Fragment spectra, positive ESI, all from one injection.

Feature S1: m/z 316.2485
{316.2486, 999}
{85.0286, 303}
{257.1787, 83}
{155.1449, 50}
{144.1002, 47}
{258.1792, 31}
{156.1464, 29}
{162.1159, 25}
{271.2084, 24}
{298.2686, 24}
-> Composition C17H34NO4+; not identified further. Class: Fatty Acyls. Confidence 1.00. RT = 310 s.
Peak assignments: 316.2486 = precursor | 85.0286 = C4H5O2+

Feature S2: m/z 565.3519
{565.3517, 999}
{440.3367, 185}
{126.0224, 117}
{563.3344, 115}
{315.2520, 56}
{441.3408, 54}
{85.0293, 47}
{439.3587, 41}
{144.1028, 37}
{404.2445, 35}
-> Ion C27H53N2O8S+, likely [M+H]+ of C27H52N2O8S; structure open. Class: Fatty Acyls. Confidence 0.92. RT = 322 s.
Structure candidates for C27H52N2O8S [M+H]+, most likely first: C[N+](C)(C)CC(CC(=O)[O-])OC(=O)CCCCCCCCCCCCCCCCC(=O)NCCS(=O)(=O)O (in silico), p=0.22 | other, p=0.78
Peak assignments: 565.3517 = precursor | 440.3367 = C25H46NO5+ (C2H7NO3S lost) | 404.2445 = C20H38NO5S+ (C7H15NO3 lost) | 315.2520 = C18H35O4+ | 144.1028 = C7H14NO2+ | 126.0224 = C2H8NO3S+ | 85.0293 = C4H5O2+

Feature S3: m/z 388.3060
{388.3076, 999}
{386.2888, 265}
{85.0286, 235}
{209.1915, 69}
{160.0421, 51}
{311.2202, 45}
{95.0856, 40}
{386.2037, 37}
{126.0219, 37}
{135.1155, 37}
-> [M+H]+ of CAR 14:0;O, C21H41NO5 (rule-based lipid annotation). RT = 331 s.
Peak assignments: 388.3076 = precursor | 311.2202 = C18H31O4+ (C3H11NO lost) | 209.1915 = C14H25O+ (C7H17NO4 lost) | 95.0856 = C7H11+ | 85.0286 = C4H5O2+

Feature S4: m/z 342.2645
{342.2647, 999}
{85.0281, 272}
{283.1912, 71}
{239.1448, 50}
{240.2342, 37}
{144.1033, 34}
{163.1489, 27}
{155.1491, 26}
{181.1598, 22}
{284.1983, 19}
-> Fragments are those of a acylcarnitine. Mass fits CAR 12:1, C19H35NO4, as [M+H]+. The chain is known only by its carbons and double bonds. RT = 336 s.
Peak assignments: 342.2647 = precursor | 283.1912 = C16H27O4+ (C3H9N lost) | 181.1598 = C12H21O+ (C7H15NO3 lost) | 163.1489 = C12H19+ (C7H17NO4 lost) | 85.0281 = C4H5O2+

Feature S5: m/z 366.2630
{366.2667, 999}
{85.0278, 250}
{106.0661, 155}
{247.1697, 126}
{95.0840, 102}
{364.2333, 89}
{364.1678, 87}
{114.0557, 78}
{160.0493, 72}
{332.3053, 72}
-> Level 3: CAR 14:3 | C21H35NO4 | [M+H]+. RT = 336 s.
Peak assignments: 366.2667 = precursor | 247.1697 = C16H23O2+ (C5H13NO2 lost) | 114.0557 = C5H8NO2+ | 106.0661 = C7H8N+ | 85.0278 = C4H5O2+

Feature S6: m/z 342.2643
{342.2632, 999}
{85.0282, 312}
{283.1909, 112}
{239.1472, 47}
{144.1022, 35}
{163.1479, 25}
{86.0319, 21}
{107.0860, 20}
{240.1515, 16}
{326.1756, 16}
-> [M+H]+ of CAR 12:1, C19H35NO4 (rule-based lipid annotation). RT = 337 s.
Peak assignments: 342.2632 = precursor | 283.1909 = C16H27O4+ (C3H9N lost) | 163.1479 = C12H19+ (C7H17NO4 lost) | 144.1022 = C7H14NO2+ (C12H22O2 lost) | 107.0860 = C8H11+ | 85.0282 = C4H5O2+

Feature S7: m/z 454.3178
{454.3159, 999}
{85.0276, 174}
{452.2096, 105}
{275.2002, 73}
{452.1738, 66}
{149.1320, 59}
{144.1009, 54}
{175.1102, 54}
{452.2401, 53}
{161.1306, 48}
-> acylcarnitine; CAR 18:3;O2; C25H43NO6; [M+H]+. RT = 337 s.
Peak assignments: 454.3159 = precursor | 275.2002 = C18H27O2+ (C7H17NO4 lost) | 149.1320 = C11H17+ | 85.0276 = C4H5O2+

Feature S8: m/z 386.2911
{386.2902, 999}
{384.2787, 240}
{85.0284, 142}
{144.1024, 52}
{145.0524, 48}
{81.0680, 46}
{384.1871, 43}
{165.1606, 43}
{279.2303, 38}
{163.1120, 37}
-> acylcarnitine; CAR 14:1;O; C21H39NO5; [M+H]+. RT = 341 s.
Peak assignments: 386.2902 = precursor | 279.2303 = C18H31O2+ (C3H9NO3 lost) | 163.1120 = C11H15O+ | 145.0524 = C9H7NO+• | 144.1024 = C7H14NO2+ | 85.0284 = C4H5O2+

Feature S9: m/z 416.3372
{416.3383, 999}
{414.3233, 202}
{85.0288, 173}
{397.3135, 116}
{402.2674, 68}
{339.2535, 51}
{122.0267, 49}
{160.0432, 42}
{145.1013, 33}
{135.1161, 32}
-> [M+H]+ of CAR 16:0;O, C23H45NO5 (rule-based lipid annotation). RT = 341 s.
Peak assignments: 416.3383 = precursor | 339.2535 = C20H35O4+ (C3H11NO lost) | 145.1013 = C11H13+ | 135.1161 = C10H15+ | 85.0288 = C4H5O2+

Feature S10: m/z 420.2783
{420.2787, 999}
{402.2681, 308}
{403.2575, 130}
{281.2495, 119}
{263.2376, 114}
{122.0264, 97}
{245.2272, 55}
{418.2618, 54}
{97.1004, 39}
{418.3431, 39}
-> Ion C21H42NO5S+, likely [M+H]+ of C21H41NO5S; structure open. Confidence 0.98. RT = 342 s.
Peak assignments: 420.2787 = precursor | 402.2681 = C21H40NO4S+ (H2O lost) | 281.2495 = C18H33O2+ (C3H9NO3S lost) | 263.2376 = C18H31O+ (C3H11NO4S lost) | 245.2272 = C18H29+ (C3H13NO5S lost) | 122.0264 = C3H8NO2S+ | 97.1004 = C7H13+

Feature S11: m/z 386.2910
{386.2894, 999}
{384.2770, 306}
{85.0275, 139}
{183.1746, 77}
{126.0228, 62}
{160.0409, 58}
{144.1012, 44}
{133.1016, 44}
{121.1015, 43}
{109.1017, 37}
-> acylcarnitine; CAR 14:1;O; C21H39NO5; [M+H]+. RT = 343 s.
Peak assignments: 386.2894 = precursor | 183.1746 = C12H23O+ | 144.1012 = C7H14NO2+ | 133.1016 = C10H13+ | 121.1015 = C9H13+ | 109.1017 = C8H13+ | 85.0275 = C4H5O2+

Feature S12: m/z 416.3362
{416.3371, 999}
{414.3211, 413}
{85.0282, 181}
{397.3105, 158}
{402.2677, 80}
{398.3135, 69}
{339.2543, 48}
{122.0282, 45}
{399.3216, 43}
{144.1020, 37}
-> [M+H]+ of CAR 16:0;O, C23H45NO5 (rule-based lipid annotation). RT = 343 s.
Peak assignments: 416.3371 = precursor | 339.2543 = C20H35O4+ (C3H11NO lost) | 144.1020 = C7H14NO2+ | 85.0282 = C4H5O2+

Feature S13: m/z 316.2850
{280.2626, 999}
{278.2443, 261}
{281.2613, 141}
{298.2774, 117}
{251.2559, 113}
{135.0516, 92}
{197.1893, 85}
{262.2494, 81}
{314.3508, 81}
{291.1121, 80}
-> Composition C18H38NO3+; not identified further. Confidence 0.94. RT = 354 s.
Structure candidates for C18H37NO3 [M+H]+, most likely first: Prosopine, CC(O)CCCCCCCCCCC1CCC(O)C(CO)N1, p=0.13 | other, p=0.87
Peak assignments: 280.2626 = C18H34NO+ (2 H2O lost) | 197.1893 = C13H25O+ (C5H13NO2 lost)

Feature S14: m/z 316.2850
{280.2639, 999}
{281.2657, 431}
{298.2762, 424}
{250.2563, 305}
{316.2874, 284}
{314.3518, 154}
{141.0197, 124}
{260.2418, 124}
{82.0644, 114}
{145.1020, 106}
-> Composition C18H38NO3+; not identified further. Confidence 0.96. RT = 355 s.
Peak assignments: 316.2874 = precursor | 298.2762 = C18H36NO2+ (H2O lost) | 280.2639 = C18H34NO+ (2 H2O lost) | 145.1020 = C11H13+ (C7H25NO3 lost) | 82.0644 = C5H8N+

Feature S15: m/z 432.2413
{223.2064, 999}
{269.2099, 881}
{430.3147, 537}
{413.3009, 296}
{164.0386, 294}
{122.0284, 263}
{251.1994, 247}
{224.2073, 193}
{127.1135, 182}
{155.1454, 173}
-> Ion C21H38NO6S+, likely [M+H]+ of C21H37NO6S; structure open. Class: Carboxylic acids and derivatives. Confidence 0.91. RT = 360 s.
Peak assignments: 269.2099 = C16H29O3+ (C5H9NO3S lost) | 251.1994 = C16H27O2+ (C5H11NO4S lost) | 223.2064 = C15H27O+ | 164.0386 = C5H10NO3S+

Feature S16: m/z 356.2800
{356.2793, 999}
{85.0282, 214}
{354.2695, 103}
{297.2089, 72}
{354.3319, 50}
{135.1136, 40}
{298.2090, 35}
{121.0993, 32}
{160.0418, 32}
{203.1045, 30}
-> Lipid: CAR 13:1 (C20H37NO4, [M+H]+). RT = 360 s.
Peak assignments: 356.2793 = precursor | 85.0282 = C4H5O2+

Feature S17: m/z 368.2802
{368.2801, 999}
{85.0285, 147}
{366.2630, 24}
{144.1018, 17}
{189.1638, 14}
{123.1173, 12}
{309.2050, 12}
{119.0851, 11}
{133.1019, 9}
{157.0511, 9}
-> CAR 14:2, C21H37NO4, [M+H]+; acylcarnitine by its class-specific fragments. RT = 361 s.
Peak assignments: 368.2801 = precursor | 309.2050 = C18H29O4+ (C3H9N lost) | 189.1638 = C14H21+ (C7H17NO4 lost) | 144.1018 = C7H14NO2+ | 133.1019 = C10H13+ | 123.1173 = C9H15+ | 119.0851 = C9H11+ | 85.0285 = C4H5O2+

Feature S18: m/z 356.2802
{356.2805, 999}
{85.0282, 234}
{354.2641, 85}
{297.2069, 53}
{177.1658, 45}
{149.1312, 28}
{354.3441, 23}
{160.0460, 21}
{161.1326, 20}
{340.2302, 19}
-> [M+H]+ of CAR 13:1, C20H37NO4 (rule-based lipid annotation). RT = 361 s.
Peak assignments: 356.2805 = precursor | 297.2069 = C17H29O4+ (C3H9N lost) | 161.1326 = C12H17+ (C8H21NO4 lost) | 85.0282 = C4H5O2+

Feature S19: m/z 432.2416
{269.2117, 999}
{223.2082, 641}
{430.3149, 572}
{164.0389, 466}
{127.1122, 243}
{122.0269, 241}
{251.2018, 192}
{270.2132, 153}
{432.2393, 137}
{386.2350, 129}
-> Ion C21H38NO6S+, likely [M+H]+ of C21H37NO6S; structure open. Class: Carboxylic acids and derivatives. Confidence 0.92. RT = 361 s.
Peak assignments: 432.2393 = precursor | 386.2350 = C20H36NO4S+ (CH2O2 lost) | 269.2117 = C16H29O3+ (C5H9NO3S lost) | 251.2018 = C16H27O2+ (C5H11NO4S lost) | 164.0389 = C5H10NO3S+ | 127.1122 = C8H15O+ | 122.0269 = C3H8NO2S+

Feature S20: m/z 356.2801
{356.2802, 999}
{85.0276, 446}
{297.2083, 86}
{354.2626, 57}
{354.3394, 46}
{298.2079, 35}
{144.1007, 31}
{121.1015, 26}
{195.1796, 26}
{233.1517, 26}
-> Level 3: CAR 13:1 | C20H37NO4 | [M+H]+. RT = 362 s.
Peak assignments: 356.2802 = precursor | 297.2083 = C17H29O4+ (C3H9N lost) | 121.1015 = C9H13+ | 85.0276 = C4H5O2+

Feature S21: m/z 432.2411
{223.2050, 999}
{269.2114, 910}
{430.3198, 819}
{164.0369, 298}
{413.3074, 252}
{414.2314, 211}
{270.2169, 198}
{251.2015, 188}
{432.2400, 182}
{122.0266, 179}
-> Ion C21H38NO6S+, likely [M+H]+ of C21H37NO6S; structure open. Class: Carboxylic acids and derivatives. Confidence 0.91. RT = 362 s.
Peak assignments: 432.2400 = precursor | 414.2314 = C21H36NO5S+ (H2O lost) | 269.2114 = C16H29O3+ (C5H9NO3S lost) | 251.2015 = C16H27O2+ (C5H11NO4S lost) | 223.2050 = C15H27O+ | 164.0369 = C5H10NO3S+ | 122.0266 = C3H8NO2S+

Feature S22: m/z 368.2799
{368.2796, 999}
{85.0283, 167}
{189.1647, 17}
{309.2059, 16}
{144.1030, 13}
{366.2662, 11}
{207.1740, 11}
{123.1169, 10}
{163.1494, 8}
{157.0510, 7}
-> Fragments are those of a acylcarnitine. Mass fits CAR 14:2, C21H37NO4, as [M+H]+. RT = 363 s.
Peak assignments: 368.2796 = precursor | 309.2059 = C18H29O4+ (C3H9N lost) | 207.1740 = C14H23O+ (C7H15NO3 lost) | 189.1647 = C14H21+ (C7H17NO4 lost) | 163.1494 = C12H19+ | 144.1030 = C7H14NO2+ | 123.1169 = C9H15+ | 85.0283 = C4H5O2+

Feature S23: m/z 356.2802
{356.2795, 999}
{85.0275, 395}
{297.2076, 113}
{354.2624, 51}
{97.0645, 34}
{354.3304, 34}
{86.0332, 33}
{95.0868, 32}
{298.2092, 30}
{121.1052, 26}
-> Composition C20H38NO4+; not identified further. Class: Fatty Acyls. Confidence 0.99. RT = 363 s.
Peak assignments: 356.2795 = precursor | 297.2076 = C17H29O4+ (C3H9N lost) | 97.0645 = C6H9O+ | 85.0275 = C4H5O2+

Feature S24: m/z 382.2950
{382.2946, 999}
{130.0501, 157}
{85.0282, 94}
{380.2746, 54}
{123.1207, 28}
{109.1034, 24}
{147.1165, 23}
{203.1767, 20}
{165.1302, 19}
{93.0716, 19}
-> Composition C22H40NO4+; not identified further. Confidence 0.92. RT = 367 s.
Peak assignments: 382.2946 = precursor | 147.1165 = C11H15+ | 130.0501 = C5H8NO3+ | 85.0282 = C4H5O2+

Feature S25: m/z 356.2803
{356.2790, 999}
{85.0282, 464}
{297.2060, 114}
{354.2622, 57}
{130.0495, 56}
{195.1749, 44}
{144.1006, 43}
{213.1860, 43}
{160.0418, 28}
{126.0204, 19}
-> Fragments are those of a acylcarnitine. Mass fits CAR 13:1, C20H37NO4, as [M+H]+. RT = 371 s.
Peak assignments: 356.2790 = precursor | 297.2060 = C17H29O4+ (C3H9N lost) | 213.1860 = C13H25O2+ (C7H13NO2 lost) | 195.1749 = C13H23O+ (C7H15NO3 lost) | 130.0495 = C5H8NO3+ | 85.0282 = C4H5O2+

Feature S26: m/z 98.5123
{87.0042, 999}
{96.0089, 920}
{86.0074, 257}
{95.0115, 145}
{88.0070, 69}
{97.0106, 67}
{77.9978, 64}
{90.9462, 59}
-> No annotation. RT = 374 s

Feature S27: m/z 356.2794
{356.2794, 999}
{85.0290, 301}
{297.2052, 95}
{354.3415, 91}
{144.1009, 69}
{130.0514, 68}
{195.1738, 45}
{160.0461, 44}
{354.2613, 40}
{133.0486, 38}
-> CAR 13:1, C20H37NO4, [M+H]+; acylcarnitine by its class-specific fragments. RT = 374 s.
Peak assignments: 356.2794 = precursor | 297.2052 = C17H29O4+ (C3H9N lost) | 195.1738 = C13H23O+ (C7H15NO3 lost) | 144.1009 = C7H14NO2+ | 133.0486 = C5H9O4+ | 85.0290 = C4H5O2+

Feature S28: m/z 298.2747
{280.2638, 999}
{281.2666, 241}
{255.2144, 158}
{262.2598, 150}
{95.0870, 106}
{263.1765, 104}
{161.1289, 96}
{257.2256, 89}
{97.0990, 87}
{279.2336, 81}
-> Composition C18H36NO2+; not identified further. Confidence 0.99. RT = 379 s.
Peak assignments: 280.2638 = C18H34NO+ (H2O lost)

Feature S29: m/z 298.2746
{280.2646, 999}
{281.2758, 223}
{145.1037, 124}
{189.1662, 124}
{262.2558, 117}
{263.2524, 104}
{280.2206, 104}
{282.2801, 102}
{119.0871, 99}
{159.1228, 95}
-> Composition C18H36NO2+; not identified further. Confidence 0.99. RT = 381 s.
Structure candidates for C18H35NO2 [M+H]+, most likely first: Cassine, CC(=O)CCCCCCCCCCC1CCC(O)C(C)N1, p=0.09 | other, p=0.91
Peak assignments: 280.2646 = C18H34NO+ (H2O lost)

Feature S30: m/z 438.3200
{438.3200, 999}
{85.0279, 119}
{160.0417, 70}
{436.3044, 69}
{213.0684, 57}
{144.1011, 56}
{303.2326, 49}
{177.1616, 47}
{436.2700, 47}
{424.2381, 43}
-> acylcarnitine; CAR 18:3;O; C25H43NO5; [M+H]+. RT = 384 s.
Peak assignments: 438.3200 = precursor | 303.2326 = C20H31O2+ (C5H13NO3 lost) | 144.1011 = C7H14NO2+ | 85.0279 = C4H5O2+

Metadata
Organism or sample type: Mus musculus
Instrument: maXis
Preparation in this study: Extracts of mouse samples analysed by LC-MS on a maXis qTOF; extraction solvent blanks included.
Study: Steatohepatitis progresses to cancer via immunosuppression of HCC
Keywords: HCC, NAFLD, NASH
